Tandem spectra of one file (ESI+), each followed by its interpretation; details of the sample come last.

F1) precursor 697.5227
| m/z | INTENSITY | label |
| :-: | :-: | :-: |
| 697.521 | 999 | C37H75N2NaO6P+ (precursor) |
| 638.449 | 318 | C34H66NNaO6P+ (C3H9N lost) |
| 514.457 | 194 | C32H61NNaO2+ |
| 184.074 | 24 |  |
| 695.290 | 7 |  |
| 146.981 | 7 |  |
-> Lipid SM 32:1;O2 (C37H75N2O6P, [M+Na]+); chains and positions are not fixed. Confidence 0.95. Eluted at 5.1 min.

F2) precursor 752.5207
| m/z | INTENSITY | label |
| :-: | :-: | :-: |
| 752.517 | 999 | C42H75NO8P+ (precursor) |
| 184.073 | 308 | C5H15NO4P+ |
| 675.538 | 258 |  |
| 733.586 | 36 |  |
| 733.544 | 10 |  |
| 713.481 | 9 |  |
-> Fragments are those of a phosphatidylcholine. Mass fits PC 34:5, C42H74NO8P, as [M+H]+. Eluted at 5.2 min.

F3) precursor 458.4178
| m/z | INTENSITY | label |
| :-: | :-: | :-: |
| 458.419 | 999 | C27H56NO4+ (precursor) |
| 325.310 | 140 | C21H41O2+ |
| 174.149 | 110 | C9H20NO2+ |
| 156.139 | 30 | C9H18NO+ |
| 436.340 | 17 |  |
| 391.284 | 16 |  |
| 440.411 | 12 | C27H54NO3+ (H2O lost) |
-> Composition C27H56NO4+; not identified further. Class: Fatty Acyls. Confidence 0.99. Eluted at 5.2 min.

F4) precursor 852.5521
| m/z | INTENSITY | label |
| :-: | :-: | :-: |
| 575.502 | 999 | C37H67O4+ |
| 834.594 | 170 |  |
| 835.530 | 157 | C43H80O13P+ (NH3 lost) |
| 608.464 | 102 | C32H67NO7P+ |
| 184.073 | 62 |  |
-> PI 34:2, C43H79O13P, [M+NH4]+; phosphatidylinositol by its class-specific fragments. Eluted at 5.3 min.

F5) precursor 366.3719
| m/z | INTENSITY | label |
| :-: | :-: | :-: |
| 366.372 | 999 | C24H48NO+ (precursor) |
| 340.357 | 215 | C22H46NO+ (C2H2 lost) |
| 349.347 | 136 | C24H45O+ (NH3 lost) |
| 331.335 | 55 | C24H43+ (H2O + NH3 lost) |
| 135.117 | 21 | C10H15+ |
| 149.131 | 20 | C11H17+ |
| 83.086 | 16 | C6H11+ |
| 97.101 | 15 | C7H13+ |
| 69.071 | 14 |  |
| 57.073 | 14 |  |
| 121.101 | 12 | C9H13+ |
| 254.246 | 12 | C16H32NO+ |
| 163.146 | 11 |  |
| 279.093 | 10 |  |
| 296.292 | 10 |  |
| 156.137 | 10 |  |
| 55.057 | 10 |  |
| 128.106 | 10 |  |
| 81.070 | 10 | C6H9+ |
| 111.117 | 9 | C8H15+ |
| 125.096 | 9 | C8H13O+ |
| 240.232 | 9 | C15H30NO+ |
-> Composition C24H48NO+; not identified further. Confidence 0.95. Eluted at 5.4 min.

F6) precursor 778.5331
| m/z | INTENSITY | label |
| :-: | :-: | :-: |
| 778.534 | 999 | C44H77NO8P+ (precursor) |
| 184.073 | 230 | C5H15NO4P+ |
| 774.559 | 215 |  |
| 371.099 | 17 |  |
| 357.066 | 16 |  |
| 373.099 | 16 |  |
| 355.068 | 16 |  |
| 743.193 | 14 |  |
| 754.528 | 13 |  |
| 447.117 | 11 |  |
| 431.085 | 11 |  |
| 372.102 | 10 |  |
| 505.102 | 9 |  |
| 356.069 | 9 |  |
| 595.458 | 9 |  |
| 719.452 | 8 |  |
| 299.062 | 8 |  |
| 776.038 | 8 |  |
| 445.121 | 7 |  |
| 361.026 | 6 |  |
| 446.119 | 6 |  |
| 430.088 | 5 |  |
-> PC 36:6, C44H76NO8P, [M+H]+; phosphatidylcholine by its class-specific fragments. Eluted at 5.6 min.

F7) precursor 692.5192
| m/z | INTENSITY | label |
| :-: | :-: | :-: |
| 692.521 | 999 | C37H75NO8P+ (precursor) |
| 184.073 | 364 | C5H15NO4P+ |
| 621.312 | 235 |  |
| 638.433 | 150 |  |
| 509.183 | 84 |  |
| 565.247 | 72 |  |
| 609.380 | 71 |  |
| 551.326 | 47 |  |
| 439.201 | 43 |  |
| 453.119 | 36 |  |
| 638.319 | 17 |  |
| 638.479 | 14 |  |
| 185.075 | 13 |  |
| 223.049 | 13 |  |
| 638.345 | 13 |  |
| 186.076 | 12 |  |
| 495.263 | 11 |  |
| 639.504 | 10 |  |
| 279.113 | 10 |  |
-> [M+H]+ of PC 29:0, C37H74NO8P (rule-based lipid annotation). Only the total of carbons and double bonds is known. Eluted at 5.7 min.

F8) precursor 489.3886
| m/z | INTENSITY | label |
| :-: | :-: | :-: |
| 489.392 | 999 | C31H53O4+ (precursor) |
| 429.371 | 772 | C29H49O2+ (C2H4O2 lost) |
| 177.091 | 186 | C11H13O2+ |
| 165.090 | 57 | C10H13O2+ |
| 131.085 | 55 | C10H11+ |
| 149.096 | 46 | C10H13O+ |
| 191.142 | 43 | C13H19O+ |
| 373.309 | 35 | C25H41O2+ |
| 233.153 | 35 | C15H21O2+ |
| 401.376 | 34 | C28H49O+ (C3H4O3 lost) |
| 137.096 | 33 | C9H13O+ |
| 411.362 | 30 |  |
| 303.231 | 23 |  |
| 359.293 | 23 |  |
| 383.366 | 22 |  |
| 289.215 | 21 |  |
| 345.277 | 20 |  |
| 317.247 | 18 |  |
| 331.262 | 18 |  |
| 163.074 | 17 |  |
-> Composition C31H53O4+; not identified further. Confidence 0.98. Eluted at 5.8 min.

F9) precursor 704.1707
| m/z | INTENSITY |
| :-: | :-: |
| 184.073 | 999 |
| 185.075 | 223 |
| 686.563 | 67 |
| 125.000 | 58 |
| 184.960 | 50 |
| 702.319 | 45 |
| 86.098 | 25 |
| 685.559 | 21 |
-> Level 4: C28H31F2N3O16 | [M+H]+. Eluted at 5.9 min.

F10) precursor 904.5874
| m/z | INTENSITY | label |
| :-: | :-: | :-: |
| 627.531 | 999 | C41H71O4+ |
| 904.583 | 175 | C47H87NO13P+ (precursor) |
| 887.558 | 169 | C47H84O13P+ (NH3 lost) |
| 844.607 | 74 |  |
| 520.505 | 61 | C34H66NO2+ |
| 341.304 | 47 | C21H41O3+ |
| 862.619 | 32 |  |
| 264.267 | 22 |  |
-> Level 3: PI 38:4 | C47H83O13P | [M+NH4]+. Sum composition; the individual chains are not resolved. Eluted at 5.9 min.

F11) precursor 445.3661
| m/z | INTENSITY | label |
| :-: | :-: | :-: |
| 445.366 | 999 | C29H49O3+ (precursor) |
| 139.075 | 157 | C8H11O2+ |
| 307.298 | 151 | C21H39O+ |
| 289.288 | 88 | C21H37+ |
| 417.370 | 78 | C28H49O2+ (CO lost) |
| 427.353 | 65 |  |
| 165.091 | 49 | C10H13O2+ |
| 193.087 | 41 | C11H13O3+ |
| 428.362 | 41 | C29H48O2+• |
| 163.148 | 34 | C12H19+ |
| 149.132 | 29 | C11H17+ |
| 165.054 | 29 | C9H9O3+ |
| 203.106 | 21 | C13H15O2+ |
| 409.348 | 18 | C29H45O+ (2 H2O lost) |
| 385.347 | 18 | C27H45O+ (C2H4O2 lost) |
| 83.086 | 18 | C6H11+ |
| 399.360 | 18 | C28H47O+ (CH2O2 lost) |
| 217.122 | 18 | C14H17O2+ |
| 203.126 | 17 |  |
| 135.118 | 17 |  |
| 151.074 | 17 |  |
| 69.072 | 16 |  |
-> Composition C29H49O3+; not identified further. Confidence 0.98. Eluted at 6.0 min.

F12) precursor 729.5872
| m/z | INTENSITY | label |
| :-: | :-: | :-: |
| 729.584 | 999 | C41H82N2O6P+ (precursor) |
| 184.073 | 767 | C5H15NO4P+ |
| 711.577 | 84 | C41H80N2O5P+ (H2O lost) |
| 727.251 | 55 |  |
| 184.960 | 46 |  |
| 125.000 | 40 | C2H6O4P+ |
| 185.065 | 21 |  |
| 184.850 | 19 |  |
| 185.166 | 17 |  |
| 86.098 | 16 |  |
| 184.864 | 15 |  |
-> SM 36:2;O2, C41H81N2O6P, [M+H]+; sphingomyelin by its class-specific fragments. Eluted at 6.1 min.

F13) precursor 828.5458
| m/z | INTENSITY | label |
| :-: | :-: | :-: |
| 828.548 | 999 | C46H80NNaO8P+ (precursor) |
| 769.475 | 152 | C43H71NaO8P+ (C3H9N lost) |
| 645.483 | 129 |  |
| 623.500 | 11 |  |
| 806.564 | 11 |  |
| 770.565 | 7 |  |
| 817.572 | 7 |  |
| 184.073 | 6 |  |
| 825.892 | 5 |  |
| 146.981 | 5 |  |
-> C46H80NNaO8P+; most likely C46H80NO8P as [M+Na]+. No structure assigned. Class: Glycerophospholipids. Confidence 0.92. Eluted at 6.2 min.

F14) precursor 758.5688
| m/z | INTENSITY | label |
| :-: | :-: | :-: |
| 758.560 | 999 | C42H81NO8P+ (precursor) |
| 184.073 | 472 | C5H15NO4P+ |
| 756.140 | 151 |  |
| 496.338 | 60 | C24H51NO7P+ |
| 184.857 | 60 |  |
| 125.000 | 57 | C2H6O4P+ |
| 185.064 | 51 |  |
| 184.959 | 41 |  |
| 185.167 | 38 |  |
| 86.098 | 24 |  |
| 575.500 | 24 | C37H67O4+ |
| 502.326 | 24 | C26H49NO6P+ |
| 478.326 | 18 |  |
| 186.924 | 15 |  |
| 166.063 | 11 |  |
-> phosphatidylcholine; PC 34:2; C42H80NO8P; [M+H]+. Eluted at 6.3 min.

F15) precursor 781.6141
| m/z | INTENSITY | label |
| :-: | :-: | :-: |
| 184.073 | 999 | C5H15NO4P+ |
| 781.614 | 304 | C45H86N2O6P+ (precursor) |
| 758.568 | 104 |  |
| 722.478 | 93 |  |
| 598.487 | 74 |  |
| 759.570 | 67 |  |
| 721.474 | 53 |  |
| 597.480 | 45 |  |
| 780.060 | 27 |  |
| 760.571 | 21 |  |
-> Lipid SM 40:4;O2 (C45H85N2O6P, [M+H]+); chains and positions are not fixed. Confidence 0.94. Eluted at 6.3 min.

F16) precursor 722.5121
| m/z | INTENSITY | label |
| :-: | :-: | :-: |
| 722.506 | 999 | C41H73NO7P+ (precursor) |
| 359.258 | 249 | C23H35O3+ |
| 364.261 | 107 |  |
| 581.489 | 96 |  |
| 184.073 | 63 | C5H15NO4P+ |
| 361.271 | 26 | C23H37O3+ |
| 362.243 | 25 | C18H37NO4P+ |
| 704.503 | 19 | C41H71NO6P+ (H2O lost) |
| 185.075 | 18 |  |
| 173.131 | 13 | C13H17+ |
| 197.137 | 12 |  |
| 185.094 | 12 | C6H18O4P+ |
| 133.101 | 12 | C10H13+ |
| 279.267 | 10 |  |
| 266.283 | 9 |  |
| 119.089 | 9 |  |
| 201.162 | 9 |  |
| 482.263 | 8 |  |
| 482.298 | 8 |  |
| 159.117 | 7 |  |
| 67.060 | 5 |  |
| 184.093 | 5 |  |
-> Composition C41H73NO7P+; not identified further. Class: Glycerophospholipids. Confidence 1.00. Eluted at 6.4 min.

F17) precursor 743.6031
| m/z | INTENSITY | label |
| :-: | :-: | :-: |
| 743.603 | 999 | C42H84N2O6P+ (precursor) |
| 600.505 | 573 |  |
| 184.073 | 395 | C5H15NO4P+ |
| 741.521 | 305 |  |
| 602.513 | 68 |  |
| 313.274 | 47 | C19H37O3+ |
| 599.502 | 42 |  |
| 314.276 | 32 |  |
| 601.512 | 21 |  |
| 725.591 | 14 |  |
| 741.242 | 12 |  |
-> Lipid: SM 37:2;O2 (C42H83N2O6P, [M+H]+). Eluted at 6.4 min.

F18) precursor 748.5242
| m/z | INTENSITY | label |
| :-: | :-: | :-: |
| 184.073 | 999 | C5H15NO4P+ |
| 731.601 | 421 |  |
| 359.257 | 179 | C23H35O3+ |
| 185.076 | 131 |  |
| 390.275 | 121 | C20H41NO4P+ |
| 607.504 | 103 |  |
| 361.273 | 56 | C23H37O3+ |
| 186.078 | 53 |  |
| 385.273 | 49 |  |
| 388.259 | 37 |  |
| 713.594 | 24 |  |
| 124.999 | 22 |  |
| 482.263 | 20 |  |
-> Composition C43H75NO7P+; not identified further. Class: Glycerophospholipids. Confidence 1.00. Eluted at 6.5 min.

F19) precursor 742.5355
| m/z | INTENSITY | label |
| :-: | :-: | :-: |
| 601.518 | 999 | C39H69O4+ |
| 184.074 | 520 | C5H15NO4P+ |
| 734.568 | 57 |  |
-> Composition C41H77NO8P+; not identified further. Class: Glycerophospholipids. Confidence 0.98. Eluted at 6.6 min.

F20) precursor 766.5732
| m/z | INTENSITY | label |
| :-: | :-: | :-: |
| 766.569 | 999 | C44H81NO7P+ (precursor) |
| 184.074 | 382 | C5H15NO4P+ |
| 625.518 | 121 |  |
| 526.328 | 32 | C28H49NO6P+ |
| 764.118 | 31 |  |
| 480.344 | 14 |  |
| 125.000 | 13 |  |
| 742.570 | 12 |  |
| 601.519 | 12 |  |
| 339.289 | 9 |  |
-> ether phosphatidylcholine; PC O-36:5; C44H80NO7P; [M+H]+. Eluted at 6.6 min.

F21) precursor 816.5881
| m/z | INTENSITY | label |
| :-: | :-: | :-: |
| 816.589 | 999 | C48H83NO7P+ (precursor) |
| 184.073 | 280 | C5H15NO4P+ |
| 808.580 | 179 |  |
| 758.564 | 96 | C46H79O6P+• |
| 125.000 | 6 |  |
| 550.325 | 6 |  |
-> [M+H]+ of PC O-40:8, C48H82NO7P (rule-based lipid annotation). Only the total of carbons and double bonds is known. Eluted at 6.6 min.

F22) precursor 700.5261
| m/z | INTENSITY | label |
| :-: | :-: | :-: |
| 700.526 | 999 | C39H75NO7P+ (precursor) |
| 337.273 | 565 | C21H37O3+ |
| 364.260 | 250 | C18H39NO4P+ |
| 559.506 | 144 | C37H67O3+ |
| 460.281 | 35 | C23H43NO6P+ |
| 279.269 | 23 | C19H35O+ |
| 266.283 | 16 |  |
| 682.514 | 15 |  |
-> Composition C39H75NO7P+; not identified further. Class: Glycerophospholipids. Confidence 1.00. Eluted at 6.8 min.

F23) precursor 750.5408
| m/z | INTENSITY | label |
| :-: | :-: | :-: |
| 750.541 | 999 | C43H77NO7P+ (precursor) |
| 361.274 | 347 | C23H37O3+ |
| 390.277 | 208 |  |
| 609.522 | 148 |  |
| 387.289 | 68 | C25H39O3+ |
| 484.281 | 29 | C25H43NO6P+ |
| 364.260 | 23 | C18H39NO4P+ |
| 733.617 | 18 |  |
| 732.530 | 16 | C43H75NO6P+ (H2O lost) |
| 184.073 | 16 | C5H15NO4P+ |
| 203.179 | 13 |  |
| 292.299 | 11 |  |
| 269.226 | 11 |  |
| 748.139 | 9 |  |
| 464.312 | 9 |  |
| 305.283 | 7 |  |
-> C43H77NO7P+; most likely C43H76NO7P as [M+H]+. No structure assigned. Class: Glycerophospholipids. Confidence 0.99. Eluted at 6.9 min.

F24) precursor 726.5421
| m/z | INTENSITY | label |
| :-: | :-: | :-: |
| 726.540 | 999 | C41H77NO7P+ (precursor) |
| 337.273 | 391 | C21H37O3+ |
| 585.522 | 304 | C39H69O3+ |
| 390.276 | 182 | C20H41NO4P+ |
| 460.282 | 27 | C23H43NO6P+ |
| 339.288 | 12 |  |
| 292.299 | 10 |  |
| 708.530 | 10 |  |
-> Lipid PE O-36:4 (C41H76NO7P, [M+H]+); chains and positions are not fixed. Confidence 0.99. Eluted at 6.9 min.

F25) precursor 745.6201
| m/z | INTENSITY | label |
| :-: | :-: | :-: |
| 745.618 | 999 | C42H86N2O6P+ (precursor) |
| 184.073 | 407 | C5H15NO4P+ |
| 718.568 | 121 |  |
| 577.517 | 86 |  |
| 604.536 | 65 |  |
| 727.611 | 12 |  |
-> sphingomyelin; SM 37:1;O2; C42H85N2O6P; [M+H]+. Eluted at 6.9 min.

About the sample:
Sample metadata: run type: pooled QC
Dataset: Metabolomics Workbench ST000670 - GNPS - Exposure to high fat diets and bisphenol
